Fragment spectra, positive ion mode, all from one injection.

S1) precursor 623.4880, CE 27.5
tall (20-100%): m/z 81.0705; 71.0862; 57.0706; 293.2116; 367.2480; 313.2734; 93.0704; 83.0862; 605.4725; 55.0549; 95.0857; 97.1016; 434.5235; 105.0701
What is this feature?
Ion formula C37H67O7+; adduct and structure open. (p = 0.93).
Annotated peaks: 55.0549 = C4H7+ | 57.0706 = C4H9+ | 71.0862 = C5H11+ | 81.0705 = C6H9+ | 83.0862 = C6H11+ | 93.0704 = C7H9+ | 95.0857 = C7H11+ | 97.1016 = C7H13+ | 105.0701 = C8H9+ | 293.2116 = C18H29O3+ | 313.2734 = C19H37O3+ | 367.2480 = C21H35O5+

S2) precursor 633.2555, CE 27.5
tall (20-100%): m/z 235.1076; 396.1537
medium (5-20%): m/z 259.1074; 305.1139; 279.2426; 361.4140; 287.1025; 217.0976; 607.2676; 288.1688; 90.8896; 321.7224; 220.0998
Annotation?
Not annotated.

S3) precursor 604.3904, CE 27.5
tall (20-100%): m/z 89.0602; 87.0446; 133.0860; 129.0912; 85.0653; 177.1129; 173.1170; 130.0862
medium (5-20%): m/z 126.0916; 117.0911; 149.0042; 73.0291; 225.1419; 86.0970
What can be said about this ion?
Ion formula C27H58NO13+; adduct and structure open. (p = 0.95).
Annotated peaks: 73.0291 = C3H5O2+ | 85.0653 = C5H9O+ | 87.0446 = C4H7O2+ | 89.0602 = C4H9O2+ | 117.0911 = C6H13O2+ | 129.0912 = C7H13O2+ | 133.0860 = C6H13O3+ | 173.1170 = C9H17O3+ | 177.1129 = C8H17O4+

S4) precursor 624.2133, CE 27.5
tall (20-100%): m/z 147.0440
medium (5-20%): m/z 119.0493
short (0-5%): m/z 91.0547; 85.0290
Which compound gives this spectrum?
Ion formula probably C25H38NO17+. (p = 0.83).
Annotated peaks: 91.0547 = C7H7+ | 119.0493 = C8H7O+ | 147.0440 = C9H7O2+

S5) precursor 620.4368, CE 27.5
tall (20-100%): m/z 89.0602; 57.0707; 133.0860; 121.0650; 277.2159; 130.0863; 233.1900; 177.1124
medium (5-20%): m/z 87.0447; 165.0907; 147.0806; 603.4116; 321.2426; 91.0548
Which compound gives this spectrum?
Ion formula C32H62NO10+; adduct and structure open. (p = 1.00).
Annotated peaks: 57.0707 = C4H9+ | 87.0447 = C4H7O2+ | 89.0602 = C4H9O2+ | 91.0548 = C7H7+ | 121.0650 = C8H9O+ | 133.0860 = C6H13O3+ | 147.0806 = C10H11O+ | 165.0907 = C10H13O2+ | 177.1124 = C8H17O4+ | 233.1900 = C16H25O+ | 277.2159 = C18H29O2+ | 321.2426 = C20H33O3+ | 603.4116 = C32H59O10+ loss of NH3

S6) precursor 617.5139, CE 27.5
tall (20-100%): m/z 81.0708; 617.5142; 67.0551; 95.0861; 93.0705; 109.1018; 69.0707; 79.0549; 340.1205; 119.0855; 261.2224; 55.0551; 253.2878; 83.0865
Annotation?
C39H69O5+; most likely C39H68O5 as [M+H]+. No structure assigned. (p = 0.99).
Annotated peaks: 55.0551 = C4H7+ | 67.0551 = C5H7+ | 69.0707 = C5H9+ | 79.0549 = C6H7+ | 81.0708 = C6H9+ | 83.0865 = C6H11+ | 93.0705 = C7H9+ | 95.0861 = C7H11+ | 109.1018 = C8H13+ | 119.0855 = C9H11+ | 261.2224 = C18H29O+ | 617.5142 = C39H69O5+ (precursor)

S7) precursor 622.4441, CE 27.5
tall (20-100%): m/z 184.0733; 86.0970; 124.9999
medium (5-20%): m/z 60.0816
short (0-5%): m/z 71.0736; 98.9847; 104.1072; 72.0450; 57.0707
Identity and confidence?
Fragments are those of a phosphatidylcholine. Mass fits PC 24:0, C32H64NO8P, as [M+H]+. Sum composition; the individual chains are not resolved.
Annotated peaks: 60.0816 = C3H10N+ | 86.0970 = C5H12N+ | 124.9999 = C2H6O4P+ | 184.0733 = C5H15NO4P+

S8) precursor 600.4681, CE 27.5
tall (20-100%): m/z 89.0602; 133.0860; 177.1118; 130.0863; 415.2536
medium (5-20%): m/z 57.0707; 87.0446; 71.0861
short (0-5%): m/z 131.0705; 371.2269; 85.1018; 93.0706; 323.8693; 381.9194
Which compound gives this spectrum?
Ion formula C30H66NO10+; adduct and structure open. Class: Organooxygen compounds. (p = 1.00).
Annotated peaks: 57.0707 = C4H9+ | 71.0861 = C5H11+ | 87.0446 = C4H7O2+ | 89.0602 = C4H9O2+ | 133.0860 = C6H13O3+ | 177.1118 = C8H17O4+ | 415.2536 = C18H39O10+ loss of C12H27N

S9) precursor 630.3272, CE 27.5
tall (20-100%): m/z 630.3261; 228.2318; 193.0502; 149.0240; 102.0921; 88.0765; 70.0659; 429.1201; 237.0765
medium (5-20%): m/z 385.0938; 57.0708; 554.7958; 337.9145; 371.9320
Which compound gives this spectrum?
Not annotated.

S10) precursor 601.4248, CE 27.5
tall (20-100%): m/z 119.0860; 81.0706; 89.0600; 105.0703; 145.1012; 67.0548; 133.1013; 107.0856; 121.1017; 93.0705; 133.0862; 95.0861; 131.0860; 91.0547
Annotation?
Ion formula C40H57O4+; adduct and structure open. (p = 0.99).
Annotated peaks: 67.0548 = C5H7+ | 81.0706 = C6H9+ | 91.0547 = C7H7+ | 93.0705 = C7H9+ | 95.0861 = C7H11+ | 105.0703 = C8H9+ | 107.0856 = C8H11+ | 119.0860 = C9H11+ | 121.1017 = C9H13+ | 131.0860 = C10H11+ | 133.1013 = C10H13+ | 145.1012 = C11H13+

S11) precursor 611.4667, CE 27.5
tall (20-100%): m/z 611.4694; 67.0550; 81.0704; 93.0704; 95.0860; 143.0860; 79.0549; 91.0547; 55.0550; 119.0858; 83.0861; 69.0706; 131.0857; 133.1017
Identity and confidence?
Ion formula C39H63O5+; adduct and structure open. (p = 0.99).
Annotated peaks: 55.0550 = C4H7+ | 67.0550 = C5H7+ | 69.0706 = C5H9+ | 79.0549 = C6H7+ | 81.0704 = C6H9+ | 83.0861 = C6H11+ | 91.0547 = C7H7+ | 93.0704 = C7H9+ | 95.0860 = C7H11+ | 119.0858 = C9H11+ | 131.0857 = C10H11+ | 133.1017 = C10H13+ | 143.0860 = C11H11+ | 611.4694 = C39H63O5+ (precursor)

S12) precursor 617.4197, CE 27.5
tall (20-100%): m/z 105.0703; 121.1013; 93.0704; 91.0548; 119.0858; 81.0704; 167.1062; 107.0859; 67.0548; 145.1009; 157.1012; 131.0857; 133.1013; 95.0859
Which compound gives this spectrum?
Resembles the [M+H]+ spectrum of Fucoxanthin (CC(=O)OC1CC(C)(C)C(=C=CC(C)=CC=CC(C)=CC=CC=C(C)C=CC=C(C)C(=O)CC23OC2(C)CC(O)CC3(C)C)C(C)(O)C1, m/z 659.4306); the precursor differs by -C2H2O. (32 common, 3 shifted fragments) Formula C40H56O5, [M+H]+. The link is tentative.
Annotated peaks: 67.0548 = C5H7+ | 81.0704 = C6H9+ | 91.0548 = C7H7+ | 93.0704 = C7H9+ | 95.0859 = C7H11+ | 105.0703 = C8H9+ | 107.0859 = C8H11+ | 119.0858 = C9H11+ | 121.1013 = C9H13+ | 131.0857 = C10H11+ | 133.1013 = C10H13+ | 145.1009 = C11H13+ | 157.1012 = C12H13+

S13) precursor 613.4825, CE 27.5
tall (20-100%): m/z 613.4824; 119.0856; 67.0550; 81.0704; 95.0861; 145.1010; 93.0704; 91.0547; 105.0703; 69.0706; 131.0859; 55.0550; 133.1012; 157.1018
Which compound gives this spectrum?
C39H65O5+; most likely C39H64O5 as [M+H]+. No structure assigned. (p = 0.95).
Annotated peaks: 55.0550 = C4H7+ | 67.0550 = C5H7+ | 69.0706 = C5H9+ | 81.0704 = C6H9+ | 91.0547 = C7H7+ | 93.0704 = C7H9+ | 95.0861 = C7H11+ | 105.0703 = C8H9+ | 119.0856 = C9H11+ | 131.0859 = C10H11+ | 133.1012 = C10H13+ | 145.1010 = C11H13+ | 157.1018 = C12H13+ | 613.4824 = C39H65O5+ (precursor)

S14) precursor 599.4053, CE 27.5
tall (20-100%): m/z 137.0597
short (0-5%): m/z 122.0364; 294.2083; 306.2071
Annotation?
Ion formula C35H55N2O6+; adduct and structure open. (p = 0.97).
Annotated peaks: 137.0597 = C8H9O2+

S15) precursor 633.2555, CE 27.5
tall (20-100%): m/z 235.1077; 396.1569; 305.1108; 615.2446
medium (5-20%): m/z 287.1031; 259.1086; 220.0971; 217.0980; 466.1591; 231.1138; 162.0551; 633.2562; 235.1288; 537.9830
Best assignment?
Unknown.

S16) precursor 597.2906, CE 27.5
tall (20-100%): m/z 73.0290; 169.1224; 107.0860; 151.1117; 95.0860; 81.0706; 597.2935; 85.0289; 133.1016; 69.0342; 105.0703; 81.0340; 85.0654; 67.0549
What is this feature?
Ion formula C30H45O12+; adduct and structure open. (p = 0.95).
Annotated peaks: 67.0549 = C5H7+ | 69.0342 = C4H5O+ | 73.0290 = C3H5O2+ | 81.0340 = C5H5O+ | 81.0706 = C6H9+ | 85.0289 = C4H5O2+ | 85.0654 = C5H9O+ | 95.0860 = C7H11+ | 105.0703 = C8H9+ | 107.0860 = C8H11+ | 133.1016 = C10H13+ | 151.1117 = C10H15O+ | 169.1224 = C10H17O2+ | 597.2935 = C30H45O12+ (precursor)

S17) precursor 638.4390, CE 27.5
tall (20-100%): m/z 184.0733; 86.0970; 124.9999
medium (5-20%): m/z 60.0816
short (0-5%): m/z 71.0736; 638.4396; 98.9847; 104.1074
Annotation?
Ion formula C32H65NO9P+; adduct and structure open. (p = 0.98).
Annotated peaks: 60.0816 = C3H10N+ | 86.0970 = C5H12N+ | 124.9999 = C2H6O4P+ | 184.0733 = C5H15NO4P+ | 638.4396 = C32H65NO9P+ (precursor)

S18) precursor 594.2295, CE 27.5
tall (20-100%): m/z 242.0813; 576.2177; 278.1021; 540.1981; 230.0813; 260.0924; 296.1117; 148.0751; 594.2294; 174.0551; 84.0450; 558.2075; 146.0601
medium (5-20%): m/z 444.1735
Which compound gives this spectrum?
C26H31F3N7O6+ fits the precursor and fragments; [M+H]+ of C26H30F3N7O6. Structure not assigned.
Annotated peaks: 84.0450 = C4H6NO+ | 146.0601 = C9H8NO+ | 174.0551 = C10H8NO2+ | 444.1735 = C23H24F2N3O4+ loss of C3H7FN4O2 | 540.1981 = C26H25F3N7O3+ loss of 3 H2O | 558.2075 = C26H27F3N7O4+ loss of 2 H2O | 576.2177 = C26H29F3N7O5+ loss of H2O | 594.2294 = C26H31F3N7O6+ (precursor)

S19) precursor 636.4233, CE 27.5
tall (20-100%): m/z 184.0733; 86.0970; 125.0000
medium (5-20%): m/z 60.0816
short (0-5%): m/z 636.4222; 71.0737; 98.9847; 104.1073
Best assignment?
Ion formula C32H63NO9P+; adduct and structure open. (p = 0.99).
Annotated peaks: 60.0816 = C3H10N+ | 86.0970 = C5H12N+ | 125.0000 = C2H6O4P+ | 184.0733 = C5H15NO4P+ | 636.4222 = C32H63NO9P+ (precursor)

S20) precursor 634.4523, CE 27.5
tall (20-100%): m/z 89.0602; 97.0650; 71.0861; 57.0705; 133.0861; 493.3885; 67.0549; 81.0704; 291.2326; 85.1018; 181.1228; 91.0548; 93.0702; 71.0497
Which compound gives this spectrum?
Ion formula C33H64NO10+; adduct and structure open. (p = 1.00).
Annotated peaks: 57.0705 = C4H9+ | 67.0549 = C5H7+ | 71.0497 = C4H7O+ | 71.0861 = C5H11+ | 81.0704 = C6H9+ | 85.1018 = C6H13+ | 89.0602 = C4H9O2+ | 91.0548 = C7H7+ | 93.0702 = C7H9+ | 97.0650 = C6H9O+ | 133.0861 = C6H13O3+ | 181.1228 = C11H17O2+ | 291.2326 = C19H31O2+ | 493.3885 = C30H53O5+ loss of C3H11NO5

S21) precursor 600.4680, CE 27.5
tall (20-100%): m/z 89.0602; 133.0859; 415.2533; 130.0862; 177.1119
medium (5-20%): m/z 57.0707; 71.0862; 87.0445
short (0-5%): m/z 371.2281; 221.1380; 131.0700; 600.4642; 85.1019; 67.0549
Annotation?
Ion formula C30H66NO10+; adduct and structure open. (p = 1.00).
Annotated peaks: 57.0707 = C4H9+ | 71.0862 = C5H11+ | 87.0445 = C4H7O2+ | 89.0602 = C4H9O2+ | 133.0859 = C6H13O3+ | 177.1119 = C8H17O4+ | 415.2533 = C18H39O10+ loss of C12H27N | 600.4642 = C30H66NO10+ (precursor)

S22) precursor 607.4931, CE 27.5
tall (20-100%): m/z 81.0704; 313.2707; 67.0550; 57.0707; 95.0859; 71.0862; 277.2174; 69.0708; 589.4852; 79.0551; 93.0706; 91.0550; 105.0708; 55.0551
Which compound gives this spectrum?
Ion formula probably C37H67O6+.
Annotated peaks: 55.0551 = C4H7+ | 57.0707 = C4H9+ | 67.0550 = C5H7+ | 69.0708 = C5H9+ | 71.0862 = C5H11+ | 79.0551 = C6H7+ | 81.0704 = C6H9+ | 91.0550 = C7H7+ | 93.0706 = C7H9+ | 95.0859 = C7H11+ | 105.0708 = C8H9+ | 277.2174 = C18H29O2+ | 589.4852 = C37H65O5+ loss of H2O

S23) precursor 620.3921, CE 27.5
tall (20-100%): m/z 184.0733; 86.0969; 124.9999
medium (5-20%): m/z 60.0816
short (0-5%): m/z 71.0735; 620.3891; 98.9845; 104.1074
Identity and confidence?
Ion formula C31H59NO9P+; adduct and structure open. (p = 0.99).
Annotated peaks: 60.0816 = C3H10N+ | 86.0969 = C5H12N+ | 124.9999 = C2H6O4P+ | 184.0733 = C5H15NO4P+ | 620.3891 = C31H59NO9P+ (precursor)

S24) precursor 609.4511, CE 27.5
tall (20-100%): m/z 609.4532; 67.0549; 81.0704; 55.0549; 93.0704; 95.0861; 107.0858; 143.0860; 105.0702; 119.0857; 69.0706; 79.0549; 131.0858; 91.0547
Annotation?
Ion formula C39H61O5+; adduct and structure open. (p = 0.95).
Annotated peaks: 55.0549 = C4H7+ | 67.0549 = C5H7+ | 69.0706 = C5H9+ | 79.0549 = C6H7+ | 81.0704 = C6H9+ | 91.0547 = C7H7+ | 93.0704 = C7H9+ | 95.0861 = C7H11+ | 105.0702 = C8H9+ | 107.0858 = C8H11+ | 119.0857 = C9H11+ | 131.0858 = C10H11+ | 143.0860 = C11H11+ | 609.4532 = C39H61O5+ (precursor)

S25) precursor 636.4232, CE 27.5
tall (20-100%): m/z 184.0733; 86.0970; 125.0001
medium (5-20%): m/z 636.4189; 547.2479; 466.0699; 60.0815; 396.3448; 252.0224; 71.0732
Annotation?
Ion formula C32H63NO9P+; adduct and structure open. Class: Glycerophospholipids. (p = 0.99).
Annotated peaks: 60.0815 = C3H10N+ | 86.0970 = C5H12N+ | 125.0001 = C2H6O4P+ | 184.0733 = C5H15NO4P+ | 636.4189 = C32H63NO9P+ (precursor)

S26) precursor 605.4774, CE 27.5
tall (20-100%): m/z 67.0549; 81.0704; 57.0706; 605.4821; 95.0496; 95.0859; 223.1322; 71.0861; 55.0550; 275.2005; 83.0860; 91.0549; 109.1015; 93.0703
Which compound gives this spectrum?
Ion formula C37H65O6+; adduct and structure open. (p = 0.94).
Annotated peaks: 55.0550 = C4H7+ | 57.0706 = C4H9+ | 67.0549 = C5H7+ | 71.0861 = C5H11+ | 81.0704 = C6H9+ | 83.0860 = C6H11+ | 91.0549 = C7H7+ | 93.0703 = C7H9+ | 95.0496 = C6H7O+ | 95.0859 = C7H11+ | 109.1015 = C8H13+ | 275.2005 = C18H27O2+ | 605.4821 = C37H65O6+ (precursor)

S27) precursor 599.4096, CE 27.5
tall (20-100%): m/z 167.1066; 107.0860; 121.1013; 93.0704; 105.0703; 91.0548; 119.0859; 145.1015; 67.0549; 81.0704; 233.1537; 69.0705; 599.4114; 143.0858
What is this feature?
Ion formula C40H55O4+; adduct and structure open. (p = 0.94).
Annotated peaks: 67.0549 = C5H7+ | 69.0705 = C5H9+ | 81.0704 = C6H9+ | 91.0548 = C7H7+ | 93.0704 = C7H9+ | 105.0703 = C8H9+ | 107.0860 = C8H11+ | 119.0859 = C9H11+ | 121.1013 = C9H13+ | 143.0858 = C11H11+ | 145.1015 = C11H13+ | 167.1066 = C10H15O2+ | 233.1537 = C15H21O2+ | 599.4114 = C40H55O4+ (precursor)

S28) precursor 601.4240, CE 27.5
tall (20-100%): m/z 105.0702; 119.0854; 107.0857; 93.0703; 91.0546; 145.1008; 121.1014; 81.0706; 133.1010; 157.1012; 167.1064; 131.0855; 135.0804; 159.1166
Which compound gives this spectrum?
Ion formula C40H57O4+; adduct and structure open. (p = 0.99).
Annotated peaks: 81.0706 = C6H9+ | 91.0546 = C7H7+ | 93.0703 = C7H9+ | 105.0702 = C8H9+ | 107.0857 = C8H11+ | 119.0854 = C9H11+ | 121.1014 = C9H13+ | 131.0855 = C10H11+ | 133.1010 = C10H13+ | 135.0804 = C9H11O+ | 145.1008 = C11H13+ | 157.1012 = C12H13+ | 159.1166 = C12H15+ | 167.1064 = C10H15O2+

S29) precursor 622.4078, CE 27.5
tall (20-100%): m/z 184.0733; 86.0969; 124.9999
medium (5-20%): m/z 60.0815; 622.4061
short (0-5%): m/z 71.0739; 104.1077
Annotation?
C31H61NO9P+; most likely C31H61NO9P as [M]+. No structure assigned. (p = 0.96).
Annotated peaks: 60.0815 = C3H10N+ | 86.0969 = C5H12N+ | 124.9999 = C2H6O4P+ | 184.0733 = C5H15NO4P+ | 622.4061 = C31H61NO9P+ (precursor)

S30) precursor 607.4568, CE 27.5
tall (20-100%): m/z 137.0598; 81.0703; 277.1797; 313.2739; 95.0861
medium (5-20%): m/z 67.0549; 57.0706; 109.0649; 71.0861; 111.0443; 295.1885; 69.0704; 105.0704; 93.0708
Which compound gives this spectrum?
Ion formula probably C36H63O7+. (p = 0.79).
Annotated peaks: 57.0706 = C4H9+ | 67.0549 = C5H7+ | 69.0704 = C5H9+ | 71.0861 = C5H11+ | 81.0703 = C6H9+ | 93.0708 = C7H9+ | 95.0861 = C7H11+ | 105.0704 = C8H9+ | 109.0649 = C7H9O+ | 111.0443 = C6H7O2+ | 137.0598 = C8H9O2+ | 277.1797 = C17H25O3+ | 313.2739 = C19H37O3+

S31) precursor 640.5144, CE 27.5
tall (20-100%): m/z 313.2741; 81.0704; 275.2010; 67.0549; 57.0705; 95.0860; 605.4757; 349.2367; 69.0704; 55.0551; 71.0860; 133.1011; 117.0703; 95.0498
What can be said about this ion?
C37H70NO7+; most likely C37H66O7 as [M+NH4]+. No structure assigned. (p = 0.95).
Annotated peaks: 55.0551 = C4H7+ | 57.0705 = C4H9+ | 67.0549 = C5H7+ | 69.0704 = C5H9+ | 71.0860 = C5H11+ | 81.0704 = C6H9+ | 95.0498 = C6H7O+ | 95.0860 = C7H11+ | 117.0703 = C9H9+ | 133.1011 = C10H13+ | 275.2010 = C18H27O2+ | 313.2741 = C19H37O3+

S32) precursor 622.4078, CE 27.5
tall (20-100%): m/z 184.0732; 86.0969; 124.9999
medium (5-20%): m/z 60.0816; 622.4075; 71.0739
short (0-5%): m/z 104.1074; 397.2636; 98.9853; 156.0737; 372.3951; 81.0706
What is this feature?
C31H61NO9P+; most likely C31H61NO9P as [M]+. No structure assigned. (p = 0.96).
Annotated peaks: 60.0816 = C3H10N+ | 86.0969 = C5H12N+ | 104.1074 = C5H14NO+ | 124.9999 = C2H6O4P+ | 184.0732 = C5H15NO4P+ | 622.4075 = C31H61NO9P+ (precursor)

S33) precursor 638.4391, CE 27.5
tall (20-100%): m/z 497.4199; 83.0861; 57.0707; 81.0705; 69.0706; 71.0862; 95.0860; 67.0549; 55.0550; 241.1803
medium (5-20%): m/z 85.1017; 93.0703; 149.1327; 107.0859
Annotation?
Ion formula C32H65NO9P+; adduct and structure open. Class: Glycerophospholipids. (p = 0.99).
Annotated peaks: 55.0550 = C4H7+ | 57.0707 = C4H9+ | 67.0549 = C5H7+ | 69.0706 = C5H9+ | 71.0862 = C5H11+ | 81.0705 = C6H9+ | 83.0861 = C6H11+ | 85.1017 = C6H13+ | 93.0703 = C7H9+ | 95.0860 = C7H11+ | 107.0859 = C8H11+ | 149.1327 = C11H17+ | 241.1803 = C14H25O3+ | 497.4199 = C30H57O5+ loss of C2H8NO4P

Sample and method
Source given for the study: Physcomitrium patens
Mass spectrometer: Q Exactive
Study: Reference metabolome of Physcomitrium patens, several tissues, redundant spectra removed
